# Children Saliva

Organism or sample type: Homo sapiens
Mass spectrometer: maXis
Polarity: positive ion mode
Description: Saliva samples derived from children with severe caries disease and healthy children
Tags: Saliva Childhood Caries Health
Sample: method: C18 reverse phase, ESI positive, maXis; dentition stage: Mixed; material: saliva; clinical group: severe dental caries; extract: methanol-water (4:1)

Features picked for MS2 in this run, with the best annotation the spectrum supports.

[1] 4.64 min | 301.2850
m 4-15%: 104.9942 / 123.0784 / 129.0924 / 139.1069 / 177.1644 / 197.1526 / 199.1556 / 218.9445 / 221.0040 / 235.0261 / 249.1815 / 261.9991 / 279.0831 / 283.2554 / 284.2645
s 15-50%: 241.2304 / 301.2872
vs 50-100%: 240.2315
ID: C17H37N2O2+; most likely C17H36N2O2 as [M+H]+. No structure assigned.
Annotated peaks: 301.2872 = C17H37N2O2+ precursor; 240.2315 = C15H30NO+
Possible structures (probability): 30% lauramidopropyl dimethylamine oxide, CCCCCCCCCCCC(=O)NCCC[N+](C)(C)[O-] as [M+H]+; 17% N-[3-(2-aminoethoxy)propyl]dodecanamide, CCCCCCCCCCCC(=O)NCCCOCCN as [M+H]+; 6% N-[3-(2-hydroxyethylamino)propyl]dodecanamide, CCCCCCCCCCCC(=O)NCCCNCCO as [M+H]+; 3% 3-(dodecanoylamino)propyl-hydroxy-dimethylazanium, CCCCCCCCCCCC(=O)NCCC[N+](C)(C)O as [M]+; 44% not listed

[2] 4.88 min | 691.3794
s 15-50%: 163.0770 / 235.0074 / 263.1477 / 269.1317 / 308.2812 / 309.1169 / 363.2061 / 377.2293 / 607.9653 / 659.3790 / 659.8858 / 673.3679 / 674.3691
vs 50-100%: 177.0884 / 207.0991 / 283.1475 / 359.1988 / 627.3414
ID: Ion C40H50F3N4O3+; neutral C40H49F3N4O3, RDBE 17; structure open.
Annotated peaks: 673.3679 = C40H48F3N4O2+; 659.3790 = C39H49F2N4O3+; 627.3414 = C39H45F2N2O3+; 263.1477 = C11H18F3N4+; 177.0884 = C9H12F3+; 163.0770 = C7H12FO3+

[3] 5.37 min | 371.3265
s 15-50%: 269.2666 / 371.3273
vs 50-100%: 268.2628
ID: Composition C21H43N2O3+; not identified further.
Annotated peaks: 371.3273 = C21H43N2O3+ precursor; 268.2628 = C17H34NO+

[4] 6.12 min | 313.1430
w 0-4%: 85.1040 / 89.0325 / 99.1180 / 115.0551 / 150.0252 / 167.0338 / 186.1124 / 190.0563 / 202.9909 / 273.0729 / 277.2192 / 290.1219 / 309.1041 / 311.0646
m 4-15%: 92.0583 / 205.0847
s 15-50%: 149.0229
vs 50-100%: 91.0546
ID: [M+H]+ of C19H20O4: Benzyl butyl phthalate, CCCCOC(=O)c1ccccc1C(=O)OCc1ccccc1, or an isomer much like it. Likely class: Benzene and substituted derivatives.
Annotated peaks: 205.0847 = C12H13O3+; 149.0229 = C8H5O3+; 91.0546 = C7H7+
Possible structures for C19H20O4 [M+H]+ (probability): 93% Benzyl butyl phthalate, CCCCOC(=O)c1ccccc1C(=O)OCc1ccccc1; 7% not listed

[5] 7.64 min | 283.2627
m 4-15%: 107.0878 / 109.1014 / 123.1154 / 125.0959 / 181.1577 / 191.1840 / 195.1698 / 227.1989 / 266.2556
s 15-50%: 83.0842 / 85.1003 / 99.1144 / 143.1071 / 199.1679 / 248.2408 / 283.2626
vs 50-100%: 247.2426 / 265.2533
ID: Composition C18H35O2+; not identified further.
Annotated peaks: 283.2626 = C18H35O2+ precursor; 265.2533 = C18H33O+; 247.2426 = C18H31+; 227.1989 = C14H27O2+; 199.1679 = C12H23O2+; 181.1577 = C12H21O+; 143.1071 = C8H15O2+; 125.0959 = C8H13O+; 109.1014 = C8H13+; 85.1003 = C6H13+

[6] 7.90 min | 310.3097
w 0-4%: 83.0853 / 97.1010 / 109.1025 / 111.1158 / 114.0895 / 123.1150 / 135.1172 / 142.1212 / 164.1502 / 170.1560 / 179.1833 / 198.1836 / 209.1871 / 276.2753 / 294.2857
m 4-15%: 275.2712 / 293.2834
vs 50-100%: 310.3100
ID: Composition C20H40NO+; not identified further.
Annotated peaks: 310.3100 = C20H40NO+ precursor; 293.2834 = C20H37O+; 275.2712 = C20H35+; 135.1172 = C10H15+; 111.1158 = C8H15+; 97.1010 = C7H13+; 83.0853 = C6H11+

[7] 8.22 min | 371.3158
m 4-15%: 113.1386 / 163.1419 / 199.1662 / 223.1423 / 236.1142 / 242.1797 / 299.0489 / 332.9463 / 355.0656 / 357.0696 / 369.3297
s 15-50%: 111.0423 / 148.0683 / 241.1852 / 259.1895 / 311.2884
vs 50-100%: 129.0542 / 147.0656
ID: Composition C22H43O4+; not identified further.
Annotated peaks: 259.1895 = C14H27O4+; 147.0656 = C6H11O4+; 129.0542 = C6H9O3+

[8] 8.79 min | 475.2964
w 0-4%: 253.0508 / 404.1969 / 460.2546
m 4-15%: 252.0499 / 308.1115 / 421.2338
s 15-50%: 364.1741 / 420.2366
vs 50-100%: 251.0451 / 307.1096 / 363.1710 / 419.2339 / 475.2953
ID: C28H44O4P+; most likely C28H43O4P as [M+H]+. No structure assigned. Likely class: Organic phosphoric acids and derivatives.
Annotated peaks: 475.2953 = C28H44O4P+ precursor; 419.2339 = C24H36O4P+; 363.1710 = C20H28O4P+; 307.1096 = C16H20O4P+; 251.0451 = C12H12O4P+
Possible structures for C28H43O4P [M+H]+ (probability): 35% bis(2,4-ditert-butylphenyl) hydrogen phosphate, CC(C)(C)c1ccc(OP(=O)(O)Oc2ccc(C(C)(C)C)cc2C(C)(C)C)c(C(C)(C)C)c1; 65% not listed
